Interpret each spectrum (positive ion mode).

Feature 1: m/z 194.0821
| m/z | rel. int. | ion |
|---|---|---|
| 58.0657 | 9 | C3H8N+ |
| 71.9523 | 2 |  |
| 72.9375 | 3 |  |
| 76.0396 | 75 | C2H6NO2+ |
| 77.0429 | 2 |  |
| 91.0544 | 100 | C7H7+ benzyl/tropylium |
| 92.0577 | 9 |  |
| 107.0494 | 1 |  |
| 111.9687 | 2 |  |
| 113.9641 | 21 |  |
| 120.0812 | 2 |  |
| 131.9748 | 12 |  |
| 135.0446 | 27 | C8H7O2+ loss of C2H5NO |
| 136.0479 | 2 |  |
| 149.9620 | 2 |  |
| 154.9906 | 2 |  |
| 172.9781 | 1 |  |
| 194.0827 | 1 | C10H12NO3+ (precursor) |
What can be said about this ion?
Best structure, with high confidence: Phenylacetylglycine, O=C(O)CNC(=O)Cc1ccccc1 (C10H11NO3, [M+H]+). Estimated probability 0.95. RT = 108 s.
Ranked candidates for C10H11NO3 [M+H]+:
- 95% Phenylacetylglycine, O=C(O)CNC(=O)Cc1ccccc1
- 5% not listed

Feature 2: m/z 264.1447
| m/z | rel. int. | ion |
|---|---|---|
| 85.0286 | 71 | C4H5O2+ |
| 98.9755 | 14 |  |
| 102.0917 | 18 | C5H12NO+ |
| 116.0711 | 24 | C5H10NO2+ |
| 120.0813 | 25 | C8H10N+ |
| 121.0847 | 9 |  |
| 122.0717 | 100 |  |
| 134.0275 | 10 |  |
| 135.0034 | 15 |  |
| 144.0483 | 27 |  |
| 144.9813 | 10 |  |
| 158.0798 | 10 |  |
| 158.9968 | 14 |  |
| 162.9916 | 9 |  |
| 172.9529 | 9 |  |
| 177.0077 | 12 |  |
| 207.0661 | 15 |  |
| 218.0661 | 9 |  |
What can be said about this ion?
[M+H]+ of CAR 4:0;O2, C11H21NO6 (rule-based lipid annotation). RT = 108 s

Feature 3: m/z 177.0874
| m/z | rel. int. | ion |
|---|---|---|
| 55.9349 | 4 |  |
| 56.0500 | 28 | C3H6N+ |
| 58.0657 | 4 | C3H8N+ |
| 88.0218 | 3 |  |
| 88.9686 | 3 |  |
| 91.0544 | 3 |  |
| 102.0552 | 100 | C4H8NO2+ loss of C2H5NO2 |
| 103.0585 | 4 |  |
| 119.0496 | 8 |  |
| 125.9615 | 3 |  |
| 128.9513 | 11 |  |
| 131.0821 | 5 | C5H11N2O2+ loss of CH2O2 |
| 135.9460 | 6 |  |
| 146.9618 | 11 |  |
| 153.9563 | 4 |  |
| 158.9615 | 2 |  |
| 159.0766 | 4 |  |
| 177.0874 | 9 | C6H13N2O4+ (precursor) |
Annotation?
C6H13N2O4+; most likely C6H12N2O4 as [M+H]+. No structure assigned. Likely class: Carboxylic acids and derivatives. Estimated probability 0.98. RT = 121 s.
Ranked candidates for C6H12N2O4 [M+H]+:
- 45% Ethylenediaminediacetic acid, O=C(O)CNCCNCC(=O)O
- 25% 2-amino-3-(carboxymethylamino)butanoic acid, CC(NCC(=O)O)C(N)C(=O)O
- 6% 2-amino-4-(2-aminoacetyl)oxybutanoic acid, NCC(=O)OCCC(N)C(=O)O
- 24% not listed

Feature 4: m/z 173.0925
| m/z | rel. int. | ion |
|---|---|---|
| 56.0500 | 8 | C3H6N+ |
| 58.0657 | 32 | C3H8N+ |
| 72.0811 | 7 | C4H10N+ |
| 76.0396 | 23 | C2H6NO2+ loss of C5H7NO |
| 81.0701 | 30 | C6H9+ loss of CH4N2O3 |
| 86.0966 | 97 | C5H12N+ loss of C2HNO3 |
| 99.0806 | 7 | C6H11O+ loss of CH2N2O2 |
| 99.0919 | 9 | C5H11N2+ loss of C2H2O3 |
| 102.0552 | 45 | C4H8NO2+ loss of C3H5NO |
| 122.0196 | 7 |  |
| 128.1075 | 19 |  |
| 130.0504 | 18 | C5H8NO3+ loss of C2H5N |
| 132.1025 | 27 |  |
| 145.0977 | 100 | C6H13N2O2+ loss of CO |
| 146.1009 | 7 |  |
| 149.9408 | 7 |  |
| 150.0146 | 11 |  |
| 173.0926 | 18 | C7H13N2O3+ (precursor) |
What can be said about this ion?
C7H13N2O3+; most likely C7H12N2O3 as [M+H]+. No structure assigned. Likely class: Carboxylic acids and derivatives. Estimated probability 0.81. RT = 123 s.
Ranked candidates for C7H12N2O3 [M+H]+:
- 9% 2-(4-methyl-2-oxopiperazin-1-yl)acetic acid, CN1CCN(CC(=O)O)C(=O)C1
- 4% 1,4-dimethyl-5-oxopiperazine-2-carboxylic acid, CN1CC(C(=O)O)N(C)CC1=O
- 87% not listed

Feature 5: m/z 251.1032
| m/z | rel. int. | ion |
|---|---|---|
| 60.0449 | 13 | C2H6NO+ |
| 70.0291 | 18 | C3H4NO+ |
| 80.9481 | 9 |  |
| 88.0395 | 56 | C3H6NO2+ |
| 94.0653 | 54 | C6H8N+ (piece *c1ccccc1N) |
| 99.0079 | 6 | C4H3O3+ |
| 120.0449 | 11 | C7H6NO+ (piece *C(=O)c1ccccc1N) |
| 130.0505 | 21 | C5H8NO3+ (piece *CC(NC(C)=O)C(=O)O) |
| 136.0764 | 6 | C8H10NO+ (piece *CC(=O)c1ccccc1N) |
| 146.0606 | 100 | C9H8NO+ |
| 147.0639 | 10 |  |
| 150.0555 | 11 | C8H8NO2+ |
| 158.0451 | 36 | C6H8NO4+ (piece *C(=O)CC(NC(C)=O)C(=O)O) |
| 163.0871 | 6 | C9H11N2O+ loss of C3H4O3 |
| 174.0555 | 70 | C10H8NO2+ loss of C2H7NO2 |
| 175.0586 | 7 |  |
| 192.0663 | 29 | C10H10NO3+ (piece *C(CC(=O)c1ccccc1N)C(=O)O) |
| 209.0929 | 7 | C10H13N2O3+ loss of C2H2O |
What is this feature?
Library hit: CC(=O)NC(CC(=O)c1ccccc1N)C(=O)O; C12H14N2O4; [M+H]+. RT = 125 s

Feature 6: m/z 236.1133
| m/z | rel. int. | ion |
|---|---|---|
| 56.0500 | 22 |  |
| 57.0340 | 11 | C3H5O+ |
| 90.9768 | 6 |  |
| 102.0552 | 77 |  |
| 103.0586 | 11 |  |
| 132.0661 | 26 |  |
| 133.0695 | 5 |  |
| 146.0604 | 5 |  |
| 149.0236 | 10 |  |
| 159.0654 | 100 | C7H11O4+ loss of C2H7NO2 |
| 160.0607 | 32 | C6H10NO4+ loss of C3H8O2 |
| 160.0686 | 6 |  |
| 161.0641 | 5 |  |
| 169.9862 | 6 |  |
| 172.9780 | 22 |  |
| 189.0877 | 19 |  |
| 190.9887 | 7 |  |
| 217.0825 | 11 |  |
Which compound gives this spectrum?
Composition C9H18NO6+; not identified further. Estimated probability 1.00. RT = 127 s

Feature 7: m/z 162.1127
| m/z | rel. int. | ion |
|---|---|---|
| 60.0813 | 17 | C3H10N+ |
| 69.0340 | 4 | C4H5O+ loss of C3H11NO2 |
| 72.0448 | 6 | C3H6NO+ loss of C4H10O2 |
| 72.0811 | 31 | C4H10N+ loss of C3H6O3 |
| 84.9599 | 17 |  |
| 85.0286 | 12 | C4H5O2+ loss of C3H11NO |
| 97.0287 | 4 |  |
| 100.0246 | 19 |  |
| 102.0916 | 7 | C5H12NO+ loss of C2H4O2 |
| 102.9706 | 4 |  |
| 103.0392 | 25 | C4H7O3+ loss of C3H9N |
| 116.0710 | 9 | C5H10NO2+ loss of C2H6O |
| 116.9665 | 3 |  |
| 118.0353 | 6 |  |
| 120.0812 | 18 |  |
| 139.9829 | 11 |  |
| 140.0305 | 5 |  |
| 162.1127 | 100 | C7H16NO3+ (precursor) |
What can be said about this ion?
Composition C7H16NO3+; not identified further. Estimated probability 0.98. RT = 134 s

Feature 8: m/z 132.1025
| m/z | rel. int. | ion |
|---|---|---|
| 56.9653 | 4 |  |
| 60.0449 | 3 |  |
| 69.0703 | 5 | C5H9+ loss of CH5NO2 |
| 77.0131 | 3 |  |
| 79.0182 | 5 |  |
| 86.0603 | 5 | C4H8NO+ loss of C2H6O |
| 86.0966 | 100 | C5H12N+ loss of CH2O2 |
| 87.1000 | 6 |  |
| 88.0044 | 14 |  |
| 88.0235 | 14 |  |
| 88.0395 | 3 |  |
| 89.0021 | 8 |  |
| 90.0551 | 5 | C3H8NO2+ loss of C3H6 |
| 97.0098 | 11 |  |
| 97.0287 | 4 |  |
| 98.0075 | 4 |  |
| 115.9645 | 4 |  |
| 132.1025 | 3 | C6H14NO2+ (precursor) |
What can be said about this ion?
C6H14NO2+; most likely C6H13NO2 as [M+H]+. No structure assigned. Likely class: Carboxylic acids and derivatives. Estimated probability 0.95. RT = 136 s.
Ranked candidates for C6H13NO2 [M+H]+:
- 34% Leucine, CC(C)CC(N)C(=O)O
- 8% Isoleucine, CCC(C)C(N)C(=O)O
- 3% Norleucine, CCCCC(N)C(=O)O
- 55% not listed

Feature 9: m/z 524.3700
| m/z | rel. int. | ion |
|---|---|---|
| 60.0813 | 5 | C3H10N+ |
| 80.9481 | 1 |  |
| 86.0967 | 17 | C5H12N+ |
| 102.0915 | 2 |  |
| 104.1072 | 57 | C5H14NO+ |
| 105.1109 | 2 |  |
| 125.0005 | 9 | C2H6O4P+ |
| 184.0741 | 100 | C5H15NO4P+ |
| 185.0775 | 6 |  |
| 236.9406 | 1 |  |
| 324.0013 | 2 |  |
| 345.9853 | 2 |  |
| 385.2740 | 1 |  |
| 389.9741 | 2 |  |
| 506.3635 | 2 |  |
| 524.3728 | 7 | C26H55NO7P+ (precursor) |
Best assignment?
LPC 18:0, C26H54NO7P, [M+H]+; lysophosphatidylcholine by its class-specific fragments. RT = 136 s

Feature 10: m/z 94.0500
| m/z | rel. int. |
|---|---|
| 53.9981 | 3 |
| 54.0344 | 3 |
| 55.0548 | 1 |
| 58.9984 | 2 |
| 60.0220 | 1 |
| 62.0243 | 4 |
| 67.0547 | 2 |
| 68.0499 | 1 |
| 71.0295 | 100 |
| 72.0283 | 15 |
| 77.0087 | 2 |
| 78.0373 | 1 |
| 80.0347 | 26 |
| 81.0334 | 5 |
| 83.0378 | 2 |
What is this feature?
No annotation. RT = 138 s

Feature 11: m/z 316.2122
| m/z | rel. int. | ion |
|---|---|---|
| 60.0814 | 9 | C3H10N+ |
| 80.9481 | 2 |  |
| 81.0702 | 42 | C6H9+ |
| 82.0735 | 3 |  |
| 85.0287 | 6 | C4H5O2+ |
| 90.9769 | 1 |  |
| 99.0807 | 100 | C6H11O+ |
| 100.0839 | 6 |  |
| 102.0917 | 2 |  |
| 144.1023 | 3 |  |
| 159.0918 | 1 |  |
| 173.1179 | 8 | C9H17O3+ |
| 257.1386 | 9 | C13H21O5+ loss of C3H9N |
| 289.0624 | 1 |  |
| 316.2126 | 69 | C16H30NO5+ (precursor) |
Which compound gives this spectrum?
Composition C16H30NO5+; not identified further. Estimated probability 0.99. RT = 140 s

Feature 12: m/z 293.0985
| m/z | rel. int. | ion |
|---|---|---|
| 58.0657 | 2 |  |
| 74.0604 | 3 | C3H8NO+ |
| 81.0702 | 2 |  |
| 85.0287 | 2 |  |
| 86.0603 | 7 | C4H8NO+ |
| 88.0395 | 6 | C3H6NO2+ |
| 102.0553 | 3 | C4H8NO2+ |
| 102.0916 | 2 |  |
| 114.0555 | 8 | C5H8NO2+ |
| 123.1173 | 3 |  |
| 132.0662 | 63 | C5H10NO3+ |
| 133.0695 | 4 |  |
| 160.0608 | 100 | C6H10NO4+ (piece *CCN(CC(=O)O)CC(=O)O) |
| 161.0641 | 6 |  |
| 201.1034 | 2 |  |
| 202.1082 | 2 |  |
| 247.0930 | 2 | C9H15N2O6+ loss of CH2O2 |
| 293.0986 | 10 | C10H17N2O8+ (precursor) |
Which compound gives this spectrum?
[M+H]+, C10H16N2O8, O=C(O)CN(CCN(CC(=O)O)CC(=O)O)CC(=O)O, EDTA [level 2]. RT = 147 s

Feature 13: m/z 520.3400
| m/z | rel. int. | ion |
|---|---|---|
| 60.0813 | 2 |  |
| 81.0701 | 4 |  |
| 84.0810 | 5 | C5H10N+ |
| 86.0967 | 16 | C5H12N+ |
| 95.0858 | 1 |  |
| 102.0553 | 4 | C4H8NO2+ |
| 104.1073 | 39 | C5H14NO+ |
| 105.1107 | 2 |  |
| 123.1174 | 6 | C9H15+ |
| 125.0004 | 3 |  |
| 177.0875 | 4 |  |
| 184.0742 | 100 | C5H15NO4P+ |
| 185.0773 | 2 |  |
| 202.1085 | 5 | C9H16NO4+ |
| 216.1236 | 5 | C10H18NO4+ |
| 260.1133 | 4 |  |
| 264.2687 | 2 |  |
| 284.6842 | 1 |  |
Best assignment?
LPC 18:2, C26H50NO7P, [M+H]+; lysophosphatidylcholine by its class-specific fragments. RT = 147 s

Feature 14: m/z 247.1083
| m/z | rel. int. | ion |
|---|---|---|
| 130.0658 | 34 | C9H8N+ indolylmethyl (quinolinium) |
| 131.0691 | 3 |  |
| 132.0813 | 9 | C9H10N+ (piece *Cc1c[nH]c2ccccc12) |
| 144.0814 | 4 | C10H10N+ |
| 146.0606 | 23 | C9H8NO+ |
| 159.0920 | 97 | C10H11N2+ tryptophan immonium |
| 160.0760 | 3 | C10H10NO+ loss of C3H5NO2 |
| 160.0952 | 10 |  |
| 169.0765 | 4 | C11H9N2+ loss of C2H6O3 |
| 170.0604 | 11 | C11H8NO+ loss of C2H7NO2 |
| 184.0765 | 4 | C12H10NO+ loss of CH5NO2 |
| 187.0874 | 14 | C11H11N2O+ loss of C2H4O2 |
| 188.0714 | 100 | C11H10NO2+ (piece *C(Cc1c[nH]c2ccccc12)C(=O)O) |
| 189.0747 | 12 |  |
| 201.1032 | 66 | C12H13N2O+ loss of CH2O2 |
| 202.1067 | 8 |  |
| 205.0979 | 16 | C11H13N2O2+ loss of C2H2O |
| 229.0976 | 6 | C13H13N2O2+ loss of H2O |
What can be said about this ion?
[M+H]+ of N-Acetyltryptophan (C13H14N2O3); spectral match. CC(=O)NC(Cc1c[nH]c2ccccc12)C(=O)O. RT = 147 s

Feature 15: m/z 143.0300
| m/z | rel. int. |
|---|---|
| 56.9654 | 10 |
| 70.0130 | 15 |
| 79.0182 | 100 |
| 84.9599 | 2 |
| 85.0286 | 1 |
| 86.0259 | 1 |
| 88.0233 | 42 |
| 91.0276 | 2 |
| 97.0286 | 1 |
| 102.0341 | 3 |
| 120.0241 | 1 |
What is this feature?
Unassigned. RT = 147 s

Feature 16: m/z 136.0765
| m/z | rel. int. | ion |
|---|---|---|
| 67.0547 | 11 | C5H7+ loss of C3H3NO |
| 71.0295 | 44 |  |
| 72.0283 | 24 |  |
| 80.0346 | 11 |  |
| 81.0335 | 11 | C5H5O+ loss of C3H5N |
| 81.0702 | 15 | C6H9+ loss of C2HNO |
| 91.0544 | 100 | C7H7+ loss of CH3NO |
| 94.0121 | 19 |  |
| 94.0653 | 20 | C6H8N+ loss of C2H2O |
| 95.0606 | 16 |  |
| 96.0446 | 13 | C5H6NO+ loss of C3H4 |
| 109.0652 | 10 | C7H9O+ loss of HCN |
| 109.0764 | 24 |  |
| 110.0604 | 24 | C6H8NO+ loss of C2H2 |
| 113.9641 | 13 |  |
| 118.0655 | 13 | C8H8N+ loss of H2O |
| 120.0448 | 15 | C7H6NO+ loss of CH4 |
| 136.0764 | 59 | C8H10NO+ (precursor) |
Annotation?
Composition C8H10NO+; not identified further. Estimated probability 0.94. RT = 148 s

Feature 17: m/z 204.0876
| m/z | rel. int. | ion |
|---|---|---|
| 60.0449 | 27 | C2H6NO+ |
| 60.0813 | 16 | C3H10N+ |
| 84.0447 | 15 | C4H6NO+ |
| 84.9600 | 10 |  |
| 85.0287 | 100 | C4H5O2+ |
| 116.0534 | 8 |  |
| 116.0711 | 8 | C5H10NO2+ loss of C3H4O3 |
| 126.0556 | 24 | C6H8NO2+ loss of C2H6O3 |
| 130.0506 | 30 | C5H8NO3+ loss of C3H6O2 |
| 130.0658 | 14 |  |
| 138.0557 | 10 | C7H8NO2+ loss of CH6O3 |
| 139.9829 | 30 |  |
| 144.0662 | 11 | C6H10NO3+ loss of C2H4O2 |
| 144.0813 | 12 |  |
| 145.0501 | 17 | C6H9O4+ loss of C2H5NO |
| 146.0607 | 60 |  |
| 188.0715 | 78 |  |
| 204.0872 | 15 | C8H14NO5+ (precursor) |
Which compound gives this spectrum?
Composition C8H14NO5+; not identified further. Estimated probability 0.97. RT = 148 s.
Ranked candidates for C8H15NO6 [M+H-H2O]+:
- 11% N-Acetyl-glucopyranosylamine, CC(=O)NC1OC(CO)C(O)C(O)C1O
- 89% not listed

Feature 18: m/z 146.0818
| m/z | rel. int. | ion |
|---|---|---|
| 58.0657 | 40 | C3H8N+ loss of C3H4O3 |
| 72.0811 | 100 | C4H10N+ loss of C2H2O3 |
| 81.0146 | 52 |  |
| 83.0131 | 20 | C4H3O2+ loss of C2H9NO |
| 84.0446 | 41 | C4H6NO+ loss of C2H6O2 |
| 84.0810 | 31 | C5H10N+ loss of CH2O3 |
| 90.0198 | 41 | C2H4NO3+ loss of C4H8 |
| 99.0443 | 21 | C5H7O2+ loss of CH5NO |
| 100.0759 | 37 | C5H10NO+ loss of CH2O2 |
| 100.1123 | 16 |  |
| 102.0552 | 41 | C4H8NO2+ loss of C2H4O |
| 116.0711 | 29 | C5H10NO2+ loss of CH2O |
| 118.0655 | 54 |  |
| 122.0197 | 25 |  |
| 123.9649 | 51 |  |
| 128.0711 | 15 | C6H10NO2+ loss of H2O |
| 130.0505 | 42 | C5H8NO3+ loss of CH4 |
| 146.0817 | 19 | C6H12NO3+ (precursor) |
What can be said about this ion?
C6H12NO3+; most likely C6H11NO3 as [M+H]+. No structure assigned. Likely class: Carboxylic acids and derivatives. Estimated probability 0.91. RT = 165 s.
Ranked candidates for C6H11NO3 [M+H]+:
- 6% N-Isobutyrylglycine, CC(C)C(=O)NCC(=O)O
- 4% N-butyrylglycine, CCCC(=O)NCC(=O)O
- 3% 2-acetamidobutanoic acid, CCC(NC(C)=O)C(=O)O
- 87% not listed

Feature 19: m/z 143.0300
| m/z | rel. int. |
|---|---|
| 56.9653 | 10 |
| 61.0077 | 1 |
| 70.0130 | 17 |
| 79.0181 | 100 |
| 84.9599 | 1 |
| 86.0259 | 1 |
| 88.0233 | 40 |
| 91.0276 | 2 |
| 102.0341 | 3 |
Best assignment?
Not annotated. RT = 172 s

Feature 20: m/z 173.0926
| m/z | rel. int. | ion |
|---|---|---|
| 56.0500 | 7 | C3H6N+ |
| 58.0657 | 29 | C3H8N+ |
| 70.0655 | 5 | C4H8N+ |
| 72.0811 | 5 | C4H10N+ |
| 86.0603 | 5 | C4H8NO+ loss of C3H5NO2 |
| 86.0966 | 26 | C5H12N+ loss of C2HNO3 |
| 99.0919 | 10 | C5H11N2+ loss of C2H2O3 |
| 101.1076 | 4 | C5H13N2+ loss of C2O3 |
| 102.0552 | 41 | C4H8NO2+ loss of C3H5NO |
| 122.0197 | 8 |  |
| 130.0505 | 15 | C5H8NO3+ loss of C2H5N |
| 131.9303 | 4 |  |
| 132.1024 | 8 |  |
| 145.0977 | 100 | C6H13N2O2+ loss of CO |
| 146.1009 | 7 |  |
| 149.9408 | 8 |  |
| 150.0145 | 14 |  |
| 173.0926 | 19 | C7H13N2O3+ (precursor) |
Annotation?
C7H13N2O3+; most likely C7H12N2O3 as [M+H]+. No structure assigned. Estimated probability 0.84. RT = 174 s.
Ranked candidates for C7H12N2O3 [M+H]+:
- 9% 2-(4-methyl-2-oxopiperazin-1-yl)acetic acid, CN1CCN(CC(=O)O)C(=O)C1
- 4% 1,4-dimethyl-5-oxopiperazine-2-carboxylic acid, CN1CC(C(=O)O)N(C)CC1=O
- 87% not listed

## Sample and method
Organism or sample type: Mus musculus
MS platform: Q Exactive
Preparation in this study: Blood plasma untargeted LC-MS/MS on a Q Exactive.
Run details: material: blood plasma; time: 10 weeks
Dataset: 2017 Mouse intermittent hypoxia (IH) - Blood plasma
Tags: intermittent hypoxia, Blood plasma
